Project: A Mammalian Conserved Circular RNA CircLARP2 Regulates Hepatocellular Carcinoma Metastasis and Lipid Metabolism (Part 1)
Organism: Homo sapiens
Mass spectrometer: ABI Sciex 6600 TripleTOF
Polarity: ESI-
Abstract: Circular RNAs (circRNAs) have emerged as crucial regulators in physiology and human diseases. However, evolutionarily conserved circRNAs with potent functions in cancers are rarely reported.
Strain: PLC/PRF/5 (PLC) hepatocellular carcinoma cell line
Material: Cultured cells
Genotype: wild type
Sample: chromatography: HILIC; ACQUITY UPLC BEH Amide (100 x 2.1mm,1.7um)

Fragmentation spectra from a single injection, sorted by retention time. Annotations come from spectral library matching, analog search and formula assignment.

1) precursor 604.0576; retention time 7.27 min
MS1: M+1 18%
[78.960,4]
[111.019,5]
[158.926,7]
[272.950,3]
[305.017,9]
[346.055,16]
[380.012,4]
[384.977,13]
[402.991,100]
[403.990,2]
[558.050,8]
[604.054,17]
Ion formula C17H24N3O17P2-; adduct and structure open.
Peak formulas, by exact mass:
  111.019 = C4H3N2O2-
  558.050 = C16H22N3O15P2-
  604.054 = C17H24N3O17P2- precursor

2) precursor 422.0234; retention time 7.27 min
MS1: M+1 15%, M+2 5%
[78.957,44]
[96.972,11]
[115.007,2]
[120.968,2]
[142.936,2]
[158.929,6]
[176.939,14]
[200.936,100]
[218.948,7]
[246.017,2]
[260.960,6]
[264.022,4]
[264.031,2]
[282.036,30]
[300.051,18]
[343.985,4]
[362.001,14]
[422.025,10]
Ion formula C10H18NO13P2-; adduct and structure open.
Peak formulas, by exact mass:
  200.936 = C2H3O7P2-
  218.948 = C2H5O8P2-
  300.051 = C8H15NO9P-
  362.001 = C8H14NO11P2-
  422.025 = C10H18NO13P2- precursor

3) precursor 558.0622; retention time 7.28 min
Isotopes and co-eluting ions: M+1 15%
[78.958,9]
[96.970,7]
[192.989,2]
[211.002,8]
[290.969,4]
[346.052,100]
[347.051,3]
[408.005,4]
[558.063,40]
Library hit: Adenosine 5'-diphosphoribose; C15H23N5O14P2; [M-H]-; OC(COP(=O)(O)OP(=O)(O)OCC1OC(n2cnc3c(N)ncnc32)C(O)C1O)C(O)C(O)C=O. Compound class: Purine nucleotides.
Peak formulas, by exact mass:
  78.958 = O3P- metaphosphate
  96.970 = H2O4P- dihydrogen phosphate
  558.063 = C15H22N5O14P2- precursor

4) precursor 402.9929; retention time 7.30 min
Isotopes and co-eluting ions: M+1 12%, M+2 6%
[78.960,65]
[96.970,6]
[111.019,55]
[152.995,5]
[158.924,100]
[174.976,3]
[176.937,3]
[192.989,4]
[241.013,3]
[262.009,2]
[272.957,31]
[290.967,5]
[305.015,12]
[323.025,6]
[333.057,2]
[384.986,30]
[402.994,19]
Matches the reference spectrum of Uridine 5'-diphosphate. Formula C9H14N2O12P2, ion [M-H]-, structure O=c1ccn(C2OC(COP(=O)(O)OP(=O)(O)O)C(O)C2O)c(=O)[nH]1. May be an in-source fragment of 1.
Peak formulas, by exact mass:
  78.960 = O3P- metaphosphate
  96.970 = H2O4P- dihydrogen phosphate
  111.019 = C4H3N2O2- from *n1ccc(=O)[nH]c1=O
  192.989 = C5H6O6P-
  384.986 = C9H11N2O11P2-
  402.994 = C9H13N2O12P2- precursor

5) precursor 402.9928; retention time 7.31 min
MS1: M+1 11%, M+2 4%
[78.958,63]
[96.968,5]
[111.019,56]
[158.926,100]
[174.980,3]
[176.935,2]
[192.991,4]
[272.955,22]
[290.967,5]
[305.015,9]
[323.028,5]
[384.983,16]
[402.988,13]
C9H14N2O12P2, seen as [M-H]-. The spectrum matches Uridine 5'-diphosphate, O=c1ccn(C2OC(COP(=O)(O)OP(=O)(O)O)C(O)C2O)c(=O)[nH]1 (MSI level 2). Belongs to Nucleosides, nucleotides, and analogues > Pyrimidine nucleotides. Possibly an in-source product of 1.
Peak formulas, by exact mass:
  78.958 = O3P- metaphosphate
  96.968 = H2O4P- dihydrogen phosphate
  111.019 = C4H3N2O2- from *n1ccc(=O)[nH]c1=O
  174.980 = C5H4O5P-
  192.991 = C5H6O6P-
  323.028 = C9H12N2O9P- from *OP(=O)(O)OCC1OC(n2ccc(=O)[nH]c2=O)C(O)C1O
  384.983 = C9H11N2O11P2-

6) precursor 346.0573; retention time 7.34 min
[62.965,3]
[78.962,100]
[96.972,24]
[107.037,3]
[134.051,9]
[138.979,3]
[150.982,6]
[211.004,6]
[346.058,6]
Level 2: adenosine 5'-monophosphate | C10H14N5O7P | [M-H]- | Nc1ncnc2c1ncn2C1OC(COP(=O)(O)O)C(O)C1O Ambiguous: 3'-AMP (Nc1ncnc2c1ncn2C1OC(CO)C(OP(=O)(O)O)C1O) fits too.
Peak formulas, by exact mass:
  138.979 = C2H4O5P-
  346.058 = C10H13N5O7P- precursor

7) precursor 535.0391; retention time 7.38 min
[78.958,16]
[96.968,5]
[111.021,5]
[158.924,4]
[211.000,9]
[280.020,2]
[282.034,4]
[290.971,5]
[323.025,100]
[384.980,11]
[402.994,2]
Ion formula C14H21N2O16P2-; adduct and structure open. Class: Pyrimidine nucleotides.
Peak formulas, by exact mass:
  78.958 = O3P-
  96.968 = H2O4P-
  111.021 = C2H8O3P-
  323.025 = C10H11O12-

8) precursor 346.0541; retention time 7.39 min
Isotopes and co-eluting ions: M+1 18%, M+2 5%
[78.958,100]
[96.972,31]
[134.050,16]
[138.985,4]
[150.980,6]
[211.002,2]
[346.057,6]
Neutral formula C10H14N5O7P ([M-H]-); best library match adenosine 5'-monophosphate, SMILES Nc1ncnc2c1ncn2C1OC(COP(=O)(O)O)C(O)C1O. Could also be 3'-AMP (Nc1ncnc2c1ncn2C1OC(CO)C(OP(=O)(O)O)C1O).
Peak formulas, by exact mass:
  78.958 = O3P-
  346.057 = C10H13N5O7P- precursor

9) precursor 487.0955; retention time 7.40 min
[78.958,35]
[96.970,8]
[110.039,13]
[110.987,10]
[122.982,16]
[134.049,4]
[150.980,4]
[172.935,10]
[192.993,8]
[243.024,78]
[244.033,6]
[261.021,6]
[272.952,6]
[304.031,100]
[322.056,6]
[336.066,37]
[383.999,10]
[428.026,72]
Level 3: C14H26N4O11P2 | [M-H]- | Citicoline or isomer | C[N+](C)(C)CCOP(=O)([O-])OP(=O)(O)OCC1OC(n2ccc(N)nc2=O)C(O)C1O.
Peak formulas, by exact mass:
  78.958 = O3P-
  96.970 = H2O4P-
  150.980 = C3H4O5P-
  383.999 = C9H12N3O10P2-
  428.026 = C11H16N3O11P2-

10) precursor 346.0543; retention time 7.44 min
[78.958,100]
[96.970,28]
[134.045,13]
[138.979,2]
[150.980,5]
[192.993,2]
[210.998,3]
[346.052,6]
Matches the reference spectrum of adenosine 5'-monophosphate. Formula C10H14N5O7P, ion [M-H]-, structure Nc1ncnc2c1ncn2C1OC(COP(=O)(O)O)C(O)C1O. Could also be 3'-AMP (Nc1ncnc2c1ncn2C1OC(CO)C(OP(=O)(O)O)C1O). Class: Nucleosides, nucleotides, and analogues / Purine nucleotides.
Peak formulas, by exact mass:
  78.958 = O3P-
  96.970 = H2O4P-
  134.045 = C4H8NO4-
  150.980 = C3H4O5P-
  346.052 = C10H13N5O7P- precursor

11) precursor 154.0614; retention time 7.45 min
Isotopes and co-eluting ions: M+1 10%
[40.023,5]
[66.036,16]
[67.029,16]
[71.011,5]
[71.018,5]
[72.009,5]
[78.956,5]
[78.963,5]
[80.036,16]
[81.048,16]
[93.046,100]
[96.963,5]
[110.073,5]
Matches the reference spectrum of histidine. Formula C6H9N3O2, ion [M-H]-, structure NC(Cc1cnc[nH]1)C(=O)O. (Carboxylic acids and derivatives).
Peak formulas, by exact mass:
  66.036 = C4H4N-
  67.029 = C3H3N2-
  72.009 = C2H2NO2-
  93.046 = C5H5N2-

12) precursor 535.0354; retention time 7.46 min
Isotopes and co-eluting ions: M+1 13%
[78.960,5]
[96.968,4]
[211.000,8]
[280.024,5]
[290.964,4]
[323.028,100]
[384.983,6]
Ion formula C14H21N2O16P2-; adduct and structure open. Class: Pyrimidine nucleotides.
Peak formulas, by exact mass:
  78.960 = O3P-
  96.968 = H2O4P-
  280.024 = C8H11NO8P-

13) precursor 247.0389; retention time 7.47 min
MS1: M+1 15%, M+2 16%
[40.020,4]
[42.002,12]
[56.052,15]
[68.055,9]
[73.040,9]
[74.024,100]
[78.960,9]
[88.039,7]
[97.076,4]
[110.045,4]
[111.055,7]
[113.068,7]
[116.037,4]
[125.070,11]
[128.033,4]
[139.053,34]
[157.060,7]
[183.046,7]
C8H11N2O5S-; most likely C8H12N2O5S as [M-H]-. No structure assigned. Class: Carboxylic acids and derivatives.
Peak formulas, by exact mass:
  40.020 = C2H2N-
  56.052 = C3H6N-
  73.040 = C2H5N2O-
  74.024 = C2H4NO2-
  88.039 = C3H6NO2-
  97.076 = C5H9N2-
  110.045 = C2H8NO4-
  111.055 = C5H7N2O-
  116.037 = C4H6NO3-
  157.060 = C6H9N2O3-

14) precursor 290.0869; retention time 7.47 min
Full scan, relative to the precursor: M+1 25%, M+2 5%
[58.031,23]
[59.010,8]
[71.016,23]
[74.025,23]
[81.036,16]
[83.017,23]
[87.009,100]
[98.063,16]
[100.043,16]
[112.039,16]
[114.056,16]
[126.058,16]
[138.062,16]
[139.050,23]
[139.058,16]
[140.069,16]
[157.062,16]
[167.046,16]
C11H16NO8-; most likely C11H17NO8 as [M-H]-. No structure assigned.
Chance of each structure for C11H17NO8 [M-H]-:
  5-N-Acetyl-2-deoxy-2,3-didehydro-neuraminic acid, CC(=O)NC1C(O)C=C(C(=O)O)OC1C(O)C(O)CO: 0.33
  N-acetyl-2,7-anhydro-alpha-neuraminic acid, CC(=O)NC1C(O)CC2(C(=O)O)OC(C(O)CO)C1O2: 0.10
  C=C(OC1C(O)C(CO)OC(O)C1NC(C)=O)C(=O)O: 0.09
  CC(=O)NC1C=C(C(=O)O)OC(C(O)C(O)CO)C1O: 0.06
  other: 0.42
Peak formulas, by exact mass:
  58.031 = C2H4NO-
  74.025 = C2H4NO2-
  81.036 = C5H5O-
  87.009 = C3H3O3-
  112.039 = C5H6NO2-
  114.056 = C5H8NO2-

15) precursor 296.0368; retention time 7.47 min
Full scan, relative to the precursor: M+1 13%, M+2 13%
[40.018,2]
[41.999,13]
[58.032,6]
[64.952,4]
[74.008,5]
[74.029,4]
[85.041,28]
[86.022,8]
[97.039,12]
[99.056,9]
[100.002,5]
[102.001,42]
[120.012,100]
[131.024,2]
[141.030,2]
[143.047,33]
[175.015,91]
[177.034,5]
C8H15N3O5S2, [M-H]-: Cystinylglycine or an isomer (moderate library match). NC(CSSCC(N)C(=O)NCC(=O)O)C(=O)O. Class: Organic acids and derivatives > Carboxylic acids and derivatives.
Peak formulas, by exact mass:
  74.008 = C2H4NS-
  85.041 = C3H5N2O-
  102.001 = C3H4NOS-
  120.012 = C3H6NO2S-
  143.047 = C5H7N2O3-
  177.034 = C5H9N2O3S-

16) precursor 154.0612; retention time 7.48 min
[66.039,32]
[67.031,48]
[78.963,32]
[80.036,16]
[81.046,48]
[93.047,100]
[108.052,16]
Ion formula C6H8N3O2-; adduct and structure open. Class: Carboxylic acids and derivatives.
Peak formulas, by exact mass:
  67.031 = C3H3N2-
  81.046 = C4H5N2-
  93.047 = C5H5N2-

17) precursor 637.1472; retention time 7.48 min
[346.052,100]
C21H30N6O15P-; most likely C21H31N6O15P as [M-H]-. No structure assigned. Class: Purine nucleotides.
Chance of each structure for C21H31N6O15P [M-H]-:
  CC(=O)NC1C(O)CC(OP(=O)(O)OCC2OC(n3cnc4c(N)ncnc43)C(O)C2O)(C(=O)O)OC1C(O)C(O)CO (in silico): 0.17
  other: 0.83

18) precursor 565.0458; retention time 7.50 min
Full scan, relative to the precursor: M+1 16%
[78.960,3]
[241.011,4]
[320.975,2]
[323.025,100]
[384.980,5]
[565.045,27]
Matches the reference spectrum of Uridine diphosphate glucose. Formula C15H24N2O17P2, ion [M-H]-, structure O=c1ccn(C2OC(COP(=O)(O)OP(=O)(O)OC3OC(CO)C(O)C(O)C3O)C(O)C2O)c(=O)[nH]1. Stereochemistry is not determined.
Peak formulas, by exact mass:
  78.960 = O3P-
  565.045 = C15H23N2O17P2- precursor

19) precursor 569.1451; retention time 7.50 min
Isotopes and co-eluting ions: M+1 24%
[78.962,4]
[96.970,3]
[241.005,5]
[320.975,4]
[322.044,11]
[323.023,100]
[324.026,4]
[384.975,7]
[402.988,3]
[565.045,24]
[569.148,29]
No annotation.

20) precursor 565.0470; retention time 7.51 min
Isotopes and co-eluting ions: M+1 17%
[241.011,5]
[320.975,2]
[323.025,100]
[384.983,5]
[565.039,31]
[M-H]-, C15H24N2O17P2, OCC1OC(OP(=O)(O)OP(=O)(O)OCC2OC(n3ccc(=O)[nH]c3=O)C(O)C2O)C(O)C(O)C1O, Uridine diphosphate glucose [level 2] No standard was run, so an isomer is possible.
Peak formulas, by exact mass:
  384.983 = C9H11N2O11P2-

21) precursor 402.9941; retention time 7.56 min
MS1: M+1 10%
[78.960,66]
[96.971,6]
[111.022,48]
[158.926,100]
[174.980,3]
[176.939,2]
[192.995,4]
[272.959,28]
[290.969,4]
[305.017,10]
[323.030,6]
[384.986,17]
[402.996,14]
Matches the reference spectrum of Uridine 5'-diphosphate. Formula C9H14N2O12P2, ion [M-H]-, structure O=c1ccn(C2OC(COP(=O)(O)OP(=O)(O)O)C(O)C2O)c(=O)[nH]1.
Peak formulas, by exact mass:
  78.960 = O3P- metaphosphate
  111.022 = C2H8O3P-
  174.980 = C5H4O5P-
  192.995 = C4H7N2O3P2-
  290.969 = C5H9O10P2- from *C1OC(COP(=O)(O)OP(=O)(O)O)C(O)C1O
  305.017 = C9H10N2O8P- from *P(=O)(O)OCC1OC(n2ccc(=O)[nH]c2=O)C(O)C1O
  323.030 = C9H12N2O9P- from *OP(=O)(O)OCC1OC(n2ccc(=O)[nH]c2=O)C(O)C1O
  384.986 = C9H11N2O11P2-
  402.996 = C9H13N2O12P2- precursor

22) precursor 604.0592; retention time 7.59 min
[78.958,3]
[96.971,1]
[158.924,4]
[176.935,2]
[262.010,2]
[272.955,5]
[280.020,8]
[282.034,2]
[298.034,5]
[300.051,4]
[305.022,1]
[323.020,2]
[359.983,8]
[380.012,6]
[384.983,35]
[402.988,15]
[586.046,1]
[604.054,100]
Ion formula C17H24N3O17P2-; adduct and structure open. Class: Pyrimidine nucleotides.
Peak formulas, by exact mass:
  78.958 = O3P-
  604.054 = C17H24N3O17P2- precursor

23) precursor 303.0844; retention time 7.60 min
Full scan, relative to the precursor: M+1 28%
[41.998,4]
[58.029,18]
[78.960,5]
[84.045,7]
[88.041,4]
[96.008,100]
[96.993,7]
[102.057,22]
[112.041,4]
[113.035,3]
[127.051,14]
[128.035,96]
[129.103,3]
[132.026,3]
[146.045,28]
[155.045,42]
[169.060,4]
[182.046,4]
Level 3: C11H16N2O8 | [M-H]- | spaglumic acid or isomer | CC(=O)NC(CC(=O)O)C(=O)NC(CCC(=O)O)C(=O)O.
Peak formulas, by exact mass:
  58.029 = C2H4NO-
  84.045 = C4H6NO-
  96.008 = C4H2NO2-
  96.993 = C4HO3-
  102.057 = C4H8NO2-
  112.041 = C5H6NO2-
  113.035 = C4H5N2O2-
  128.035 = C5H6NO3-
  146.045 = C5H8NO4-
  155.045 = C6H7N2O3-
  182.046 = C8H8NO4-

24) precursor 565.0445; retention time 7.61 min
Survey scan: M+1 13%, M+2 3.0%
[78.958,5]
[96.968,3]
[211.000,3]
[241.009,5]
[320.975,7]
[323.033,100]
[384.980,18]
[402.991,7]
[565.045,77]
Ion formula C15H23N2O17P2-; adduct and structure open. Class: Pyrimidine nucleotides.
Peak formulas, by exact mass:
  78.958 = O3P-
  565.045 = C15H23N2O17P2- precursor

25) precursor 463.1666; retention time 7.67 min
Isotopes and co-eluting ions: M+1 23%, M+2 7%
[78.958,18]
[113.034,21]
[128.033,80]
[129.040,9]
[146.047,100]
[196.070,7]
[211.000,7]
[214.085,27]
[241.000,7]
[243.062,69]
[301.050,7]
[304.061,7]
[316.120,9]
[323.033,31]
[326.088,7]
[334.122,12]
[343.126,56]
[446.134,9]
C17H27N4O11-; most likely C17H28N4O11 as [M-H]-. No structure assigned.
Chance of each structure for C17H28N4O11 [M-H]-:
  CC(=O)NC1C(NC(=O)CC(N)C(=O)NC(CCC(=O)O)C(=O)O)OC(CO)C(O)C1O (in silico): 0.11
  other: 0.89
Peak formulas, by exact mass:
  146.047 = C5H8NO4-
  241.000 = C9H5O8-
  243.062 = C9H11N2O6-
  301.050 = C7H13N2O11-
  304.061 = C6H14N3O11-
  326.088 = C14H16NO8-

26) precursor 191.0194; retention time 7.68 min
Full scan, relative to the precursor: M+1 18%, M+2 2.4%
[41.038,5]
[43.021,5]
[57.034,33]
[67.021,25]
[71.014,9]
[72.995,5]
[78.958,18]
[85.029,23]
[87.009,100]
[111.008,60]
[M-H]- of Citric acid (C6H8O7); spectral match. O=C(O)CC(O)(CC(=O)O)C(=O)O. Class: Carboxylic acids and derivatives.
Peak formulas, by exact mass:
  57.034 = C3H5O-
  85.029 = C4H5O2-
  87.009 = C3H3O3-
  111.008 = C5H3O3-

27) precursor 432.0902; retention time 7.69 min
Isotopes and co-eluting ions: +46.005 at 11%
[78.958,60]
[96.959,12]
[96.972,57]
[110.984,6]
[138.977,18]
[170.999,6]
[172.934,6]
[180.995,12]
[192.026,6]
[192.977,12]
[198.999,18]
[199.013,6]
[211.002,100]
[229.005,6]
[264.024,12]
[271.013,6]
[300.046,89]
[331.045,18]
C13H23NO13P-; most likely C13H24NO13P as [M-H]-. No structure assigned. Class: Organooxygen compounds.
Peak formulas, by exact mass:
  78.958 = O3P-
  110.984 = CH4O4P-
  192.026 = C2H11NO7P-
  300.046 = C8H15NO9P-
  331.045 = C9H16O11P-

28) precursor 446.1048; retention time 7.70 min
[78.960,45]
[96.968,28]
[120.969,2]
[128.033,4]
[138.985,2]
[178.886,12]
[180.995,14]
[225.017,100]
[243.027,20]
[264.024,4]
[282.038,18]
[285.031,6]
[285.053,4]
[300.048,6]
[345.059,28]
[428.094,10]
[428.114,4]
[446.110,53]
C14H25NO13P-; most likely C14H26NO13P as [M-H]-. No structure assigned. Class: Organooxygen compounds.
Peak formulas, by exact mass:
  78.960 = O3P-
  96.968 = H2O4P-
  225.017 = C6H10O7P-
  243.027 = C6H12O8P-
  282.038 = C8H13NO8P-
  300.048 = C8H15NO9P-
  345.059 = C10H18O11P-
  428.094 = C14H23NO12P-
  446.110 = C14H25NO13P- precursor

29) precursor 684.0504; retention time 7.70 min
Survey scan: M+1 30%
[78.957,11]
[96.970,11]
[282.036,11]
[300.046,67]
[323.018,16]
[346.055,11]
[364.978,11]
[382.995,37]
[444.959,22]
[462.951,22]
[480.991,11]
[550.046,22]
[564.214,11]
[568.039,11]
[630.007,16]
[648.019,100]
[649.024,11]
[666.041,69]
Level 4: C20H24ClFNO22-.
Peak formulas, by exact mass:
  96.970 = CH2ClO3-
  382.995 = C7H11O18-
  444.959 = C7H9O22-
  666.041 = C20H22ClFNO21-
